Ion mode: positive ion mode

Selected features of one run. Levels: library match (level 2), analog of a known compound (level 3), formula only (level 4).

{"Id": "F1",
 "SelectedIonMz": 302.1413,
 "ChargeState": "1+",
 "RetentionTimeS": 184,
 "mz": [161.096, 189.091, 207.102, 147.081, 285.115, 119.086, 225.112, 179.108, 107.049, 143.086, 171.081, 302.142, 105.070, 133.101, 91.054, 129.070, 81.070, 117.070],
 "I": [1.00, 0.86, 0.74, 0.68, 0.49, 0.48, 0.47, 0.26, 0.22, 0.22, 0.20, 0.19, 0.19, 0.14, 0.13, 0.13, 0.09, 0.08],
 "annotation": ["C11H13O+", "C12H13O2+", "C12H15O3+ loss of C2H9NOS", "C10H11O+", "C14H21O4S+ loss of NH3", "C9H11+", "C12H17O4+ loss of C2H7NS", "C11H15O2+", "C7H7O+", "C11H11+", "C12H11O+", "C14H24NO4S+ precursor", "C8H9+", "C10H13+", "C7H7+", "C10H9+", "C6H9+", "C9H9+"]}
-> Ion C14H24NO4S+, likely [M+NH4]+ of C14H20O4S; structure open. (p = 0.91)

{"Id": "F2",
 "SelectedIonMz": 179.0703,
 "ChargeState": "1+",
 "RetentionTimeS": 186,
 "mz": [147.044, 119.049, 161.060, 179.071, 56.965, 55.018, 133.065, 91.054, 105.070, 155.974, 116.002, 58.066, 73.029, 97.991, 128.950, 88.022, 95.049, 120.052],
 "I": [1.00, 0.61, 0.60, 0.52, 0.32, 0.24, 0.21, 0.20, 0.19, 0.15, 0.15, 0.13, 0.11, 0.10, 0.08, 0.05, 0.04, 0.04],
 "annotation": ["C9H7O2+ loss of CH4O", "C8H7O+ loss of C2H4O2", "C10H9O2+ loss of H2O", "C10H11O3+ precursor", "", "C3H3O+", "C9H9O+ loss of CH2O2", "C7H7+ loss of C3H4O3", "C8H9+ loss of C2H2O3", "", "", "", "C3H5O2+", "", "", "", "C6H7O+ loss of C4H4O2", ""]}
-> Ion C10H11O3+, likely [M+H]+ of C10H10O3; structure open. (p = 0.94).
Candidates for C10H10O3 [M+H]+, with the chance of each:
18% Coniferyl aldehyde, COc1cc(C=CC=O)ccc1O
5% 3-(3-hydroxy-4-methoxyphenyl)prop-2-enal, COc1ccc(C=CC=O)cc1O
5% Methyl 4-hydroxycinnamate, COC(=O)C=Cc1ccc(O)cc1
72% something else

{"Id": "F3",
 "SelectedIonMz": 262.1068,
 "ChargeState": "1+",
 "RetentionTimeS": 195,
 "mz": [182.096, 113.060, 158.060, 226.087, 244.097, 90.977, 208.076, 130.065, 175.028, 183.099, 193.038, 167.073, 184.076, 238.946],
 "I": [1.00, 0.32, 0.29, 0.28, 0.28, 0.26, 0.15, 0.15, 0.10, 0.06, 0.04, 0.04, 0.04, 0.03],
 "annotation": ["C13H12N+ loss of CH4O4", "C6H9O2+", "C10H8NO+", "C14H12NO2+ loss of 2 H2O", "C14H14NO3+ loss of H2O", "", "C14H10NO+ loss of 3 H2O", "C9H8N+", "", "", "", "", "", ""]}
-> Ion C14H16NO4+, likely [M+H]+ of C14H15NO4; structure open. (p = 0.82)

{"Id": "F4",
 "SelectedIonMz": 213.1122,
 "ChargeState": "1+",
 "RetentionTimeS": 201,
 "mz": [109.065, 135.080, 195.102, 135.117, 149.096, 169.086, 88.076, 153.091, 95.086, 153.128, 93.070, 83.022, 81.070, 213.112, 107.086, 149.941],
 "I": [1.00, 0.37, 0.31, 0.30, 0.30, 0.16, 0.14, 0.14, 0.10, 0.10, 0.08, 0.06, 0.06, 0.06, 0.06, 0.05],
 "annotation": ["C7H9O+", "C9H11O+ loss of C2H6O3", "C11H15O3+ loss of H2O", "C10H15+ loss of CH2O4", "C10H13O+ loss of CH2O2 + H2O", "C9H13O3+ loss of C2H4O", "", "C9H13O2+ loss of C2H4O2", "C7H11+", "", "C7H9+", "", "C6H9+", "C11H17O4+ precursor", "C8H11+", ""]}
-> The ion is C11H17O4+. (p = 1.00)

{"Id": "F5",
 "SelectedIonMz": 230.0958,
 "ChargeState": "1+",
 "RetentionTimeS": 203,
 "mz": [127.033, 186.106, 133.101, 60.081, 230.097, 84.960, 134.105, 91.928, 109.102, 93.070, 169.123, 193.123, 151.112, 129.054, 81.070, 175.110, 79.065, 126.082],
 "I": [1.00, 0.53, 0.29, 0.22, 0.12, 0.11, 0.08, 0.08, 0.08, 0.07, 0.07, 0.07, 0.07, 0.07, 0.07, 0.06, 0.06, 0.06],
 "annotation": ["C5H7N2S+", "C8H16N3S+ loss of CO2", "", "C3H10N+", "C9H16N3O2S+ precursor", "", "", "", "C8H13+", "C7H9+", "", "", "", "", "C6H9+", "", "", ""]}
-> The ion is C9H16N3O2S+. Class: Carboxylic acids and derivatives. (p = 1.00)

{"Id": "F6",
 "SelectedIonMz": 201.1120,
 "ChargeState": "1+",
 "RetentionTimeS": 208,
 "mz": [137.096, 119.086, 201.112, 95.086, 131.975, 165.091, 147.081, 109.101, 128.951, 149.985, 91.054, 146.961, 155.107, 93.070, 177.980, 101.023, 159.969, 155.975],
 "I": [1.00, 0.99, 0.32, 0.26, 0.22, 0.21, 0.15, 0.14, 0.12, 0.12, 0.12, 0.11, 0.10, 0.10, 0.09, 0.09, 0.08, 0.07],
 "annotation": ["C9H13O+ loss of CH2O2 + H2O", "C9H11+ loss of CH6O4", "C10H17O4+ precursor", "C7H11+", "", "C10H13O2+ loss of 2 H2O", "C10H11O+ loss of 3 H2O", "C8H13+ loss of C2H4O4", "", "", "C7H7+", "", "C9H15O2+ loss of CH2O2", "C7H9+", "", "C4H5O3+", "", ""]}
-> The ion is C10H17O4+. (p = 1.00)

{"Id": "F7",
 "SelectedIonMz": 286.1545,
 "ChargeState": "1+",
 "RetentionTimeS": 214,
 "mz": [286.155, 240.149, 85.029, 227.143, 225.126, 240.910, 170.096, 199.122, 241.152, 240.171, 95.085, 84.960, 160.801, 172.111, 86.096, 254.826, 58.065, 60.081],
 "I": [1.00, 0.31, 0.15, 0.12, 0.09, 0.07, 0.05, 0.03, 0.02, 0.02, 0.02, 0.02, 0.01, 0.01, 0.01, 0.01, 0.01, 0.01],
 "annotation": ["C16H20N3O2+ precursor", "C15H18N3+ loss of CH2O2", "C4H5O2+", "", "C14H15N3+•", "", "C12H12N+", "C13H15N2+ loss of C3H5NO2", "", "", "C7H11+", "", "", "C12H14N+", "", "", "", ""]}
-> Ion C16H20N3O2+, likely [M+H]+ of C16H19N3O2; structure open. (p = 0.76)

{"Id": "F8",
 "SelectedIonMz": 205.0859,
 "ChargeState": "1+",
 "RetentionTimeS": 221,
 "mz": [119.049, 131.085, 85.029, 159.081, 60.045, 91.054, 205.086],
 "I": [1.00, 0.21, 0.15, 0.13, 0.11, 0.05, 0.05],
 "annotation": ["C8H7O+ loss of C4H6O2", "C10H11+ loss of C2H2O3", "C4H5O2+", "C11H11O+ loss of CH2O2", "", "C7H7+", "C12H13O3+ precursor"]}
-> The ion is C12H13O3+. (p = 1.00)

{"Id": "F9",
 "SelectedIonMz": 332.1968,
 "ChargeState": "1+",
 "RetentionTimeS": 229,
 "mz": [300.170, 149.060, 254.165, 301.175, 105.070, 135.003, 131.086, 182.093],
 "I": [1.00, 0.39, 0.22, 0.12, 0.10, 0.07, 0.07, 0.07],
 "annotation": ["C17H22N3O2+ loss of CH4O", "C9H9O2+", "C16H20N3+ loss of C2H6O3", "", "C8H9+", "", "C10H11+", "C8H12N3O2+"]}
-> Formula C18H25N3O3 ([M+H]+), rings plus double bonds: 8. No structure assigned.

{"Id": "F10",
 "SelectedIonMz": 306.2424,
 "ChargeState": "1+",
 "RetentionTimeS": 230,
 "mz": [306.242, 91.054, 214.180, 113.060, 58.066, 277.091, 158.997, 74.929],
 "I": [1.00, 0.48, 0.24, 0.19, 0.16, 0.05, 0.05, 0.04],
 "annotation": ["C19H32NO2+ precursor", "C7H7+", "C12H24NO2+ loss of C7H8", "C6H9O2+", "C3H8N+", "", "", ""]}
-> The ion is C19H32NO2+. Class: Benzene and substituted derivatives. (p = 1.00)

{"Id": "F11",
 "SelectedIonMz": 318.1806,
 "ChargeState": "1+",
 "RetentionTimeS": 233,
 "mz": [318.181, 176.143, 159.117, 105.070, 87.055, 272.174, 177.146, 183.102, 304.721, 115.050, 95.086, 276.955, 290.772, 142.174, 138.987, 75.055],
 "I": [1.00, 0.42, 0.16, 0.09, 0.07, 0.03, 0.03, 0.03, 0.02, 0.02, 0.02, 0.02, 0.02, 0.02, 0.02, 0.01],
 "annotation": ["C17H24N3O3+ precursor", "C12H18N+", "C12H15+", "C8H9+", "C3H7N2O+", "", "", "C10H15O3+", "", "C4H7N2O2+", "C7H11+", "", "", "", "", ""]}
-> Formula only (level 4): C17H23N3O3, [M+H]+.

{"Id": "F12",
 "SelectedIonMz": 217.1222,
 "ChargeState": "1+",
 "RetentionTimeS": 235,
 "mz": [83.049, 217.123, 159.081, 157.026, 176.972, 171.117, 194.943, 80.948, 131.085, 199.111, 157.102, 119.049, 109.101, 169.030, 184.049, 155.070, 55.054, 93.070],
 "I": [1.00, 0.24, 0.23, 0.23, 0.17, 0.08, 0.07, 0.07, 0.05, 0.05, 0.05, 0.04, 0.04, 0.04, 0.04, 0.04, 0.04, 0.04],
 "annotation": ["C5H7O+", "C14H17O2+ precursor", "C11H11O+ loss of C3H6O", "", "", "C13H15+ loss of CH2O2", "", "", "C10H11+ loss of C4H6O2", "C14H15O+ loss of H2O", "C12H13+ loss of C2H4O2", "C8H7O+ loss of C6H10O", "C8H13+", "", "", "", "", ""]}
-> The ion is C14H17O2+. (p = 0.99)

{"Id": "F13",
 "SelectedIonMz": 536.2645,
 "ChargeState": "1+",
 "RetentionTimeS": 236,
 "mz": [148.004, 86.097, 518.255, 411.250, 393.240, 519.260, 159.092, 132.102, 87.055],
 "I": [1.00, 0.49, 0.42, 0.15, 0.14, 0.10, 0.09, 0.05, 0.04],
 "annotation": ["", "C5H12N+", "C26H41NNaO6S+ loss of H2O", "C24H36NaO4+", "", "", "", "C6H14NO2+", ""]}
-> Ion C26H43NNaO7S+, likely [M+Na]+ of C26H43NO7S; structure open. Class: Steroids and steroid derivatives. (p = 0.97)

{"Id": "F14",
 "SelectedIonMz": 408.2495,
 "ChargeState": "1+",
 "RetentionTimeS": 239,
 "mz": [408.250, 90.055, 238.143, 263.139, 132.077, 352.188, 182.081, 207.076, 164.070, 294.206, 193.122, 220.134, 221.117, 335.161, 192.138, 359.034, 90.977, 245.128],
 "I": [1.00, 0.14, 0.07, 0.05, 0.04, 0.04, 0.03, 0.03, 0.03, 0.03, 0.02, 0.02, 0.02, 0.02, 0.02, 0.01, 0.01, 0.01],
 "annotation": ["C21H34N3O5+ precursor", "C3H8NO2+", "C13H20NO3+", "C14H19N2O3+", "C4H10N3O2+", "", "C9H12NO3+", "C10H11N2O3+", "C9H10NO2+", "C17H28NO3+", "C12H17O2+", "C13H18NO2+", "C13H17O3+", "C17H23N2O5+ loss of C4H11N", "C12H18NO+", "", "", "C14H17N2O2+"]}
-> Best formula C21H33N3O5 as [M+H]+; not identified further.

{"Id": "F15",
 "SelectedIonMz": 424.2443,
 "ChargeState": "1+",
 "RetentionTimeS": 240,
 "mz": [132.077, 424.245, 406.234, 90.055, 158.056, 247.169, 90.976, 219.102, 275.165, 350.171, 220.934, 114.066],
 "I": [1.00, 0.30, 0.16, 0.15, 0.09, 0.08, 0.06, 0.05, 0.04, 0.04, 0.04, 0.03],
 "annotation": ["C4H10N3O2+", "C21H34N3O6+ precursor", "C21H32N3O5+ loss of H2O", "C3H8NO2+", "C5H8N3O3+", "C16H23O2+", "", "C13H15O3+", "C17H23O3+", "", "", ""]}
-> Best ion formula, uncertain: C21H34N3O6+. Class: Carboxylic acids and derivatives. (p = 0.74)

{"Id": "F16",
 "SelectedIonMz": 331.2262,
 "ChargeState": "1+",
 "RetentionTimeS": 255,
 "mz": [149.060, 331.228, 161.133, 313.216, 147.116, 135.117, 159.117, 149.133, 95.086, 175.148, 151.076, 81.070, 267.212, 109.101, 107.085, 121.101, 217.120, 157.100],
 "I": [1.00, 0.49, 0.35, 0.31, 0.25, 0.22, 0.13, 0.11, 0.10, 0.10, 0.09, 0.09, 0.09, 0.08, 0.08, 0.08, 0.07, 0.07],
 "annotation": ["C9H9O2+", "C21H31O3+ precursor", "C12H17+", "C21H29O2+ loss of H2O", "C11H15+", "C10H15+", "C12H15+", "C11H17+", "C7H11+", "C13H19+", "C9H11O2+", "C6H9+", "", "C8H13+", "C8H11+", "C9H13+", "", "C12H13+"]}
-> The ion is C21H31O3+. (p = 0.99)

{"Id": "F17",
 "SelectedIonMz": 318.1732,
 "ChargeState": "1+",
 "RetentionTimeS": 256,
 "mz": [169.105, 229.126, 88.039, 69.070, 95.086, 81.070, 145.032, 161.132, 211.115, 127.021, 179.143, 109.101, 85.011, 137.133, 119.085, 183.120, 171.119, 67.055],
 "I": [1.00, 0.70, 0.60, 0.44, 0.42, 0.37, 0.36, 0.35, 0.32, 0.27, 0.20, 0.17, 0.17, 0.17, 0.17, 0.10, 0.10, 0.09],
 "annotation": ["C10H17S+", "C12H21O2S+ loss of C3H7NO2", "C3H6NO2+", "C5H9+", "C7H11+", "C6H9+", "C6H9O2S+", "C12H17+", "C12H19OS+", "C6H7OS+", "C12H19O+", "C8H13+", "C4H5S+", "C10H17+", "C9H11+", "C11H19S+", "", "C5H7+"]}
-> The ion is C15H28NO4S+. Class: Carboxylic acids and derivatives. (p = 0.98)

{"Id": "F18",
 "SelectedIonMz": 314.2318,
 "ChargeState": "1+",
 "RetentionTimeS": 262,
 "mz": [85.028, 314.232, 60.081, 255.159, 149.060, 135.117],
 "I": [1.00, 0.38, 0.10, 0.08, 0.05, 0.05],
 "annotation": ["C4H5O2+", "C17H32NO4+ precursor", "C3H10N+", "C14H23O4+ loss of C3H9N", "", "C10H15+"]}
-> [M]+ of CAR 10:1, C17H32NO4; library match, given at the level the spectrum supports. Compound class: acylcarnitine.

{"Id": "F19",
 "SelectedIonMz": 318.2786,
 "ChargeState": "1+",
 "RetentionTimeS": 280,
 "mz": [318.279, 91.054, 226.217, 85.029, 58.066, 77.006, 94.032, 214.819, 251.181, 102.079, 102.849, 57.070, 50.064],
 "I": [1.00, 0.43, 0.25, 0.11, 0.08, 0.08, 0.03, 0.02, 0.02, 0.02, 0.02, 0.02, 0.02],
 "annotation": ["C21H36NO+ precursor", "C7H7+", "C14H28NO+ loss of C7H8", "", "C3H8N+", "", "", "", "", "", "", "C4H9+", ""]}
-> Ion C21H36NO+, likely [M]+ of C21H36NO; structure open. Class: Benzene and substituted derivatives. (p = 0.90).
Candidates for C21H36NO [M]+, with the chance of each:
23% CC(=O)CCCCCCCCCC[N+](C)(C)Cc1ccccc1 (in silico)
77% something else

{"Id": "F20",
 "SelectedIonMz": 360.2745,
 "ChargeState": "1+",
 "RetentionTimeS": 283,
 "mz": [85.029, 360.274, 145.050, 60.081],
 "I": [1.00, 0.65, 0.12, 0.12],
 "annotation": ["C4H5O2+", "C19H38NO5+ precursor", "C6H9O4+", "C3H10N+"]}
-> [M+H]+ of CAR 12:0;O, C19H37NO5 (rule-based lipid annotation).
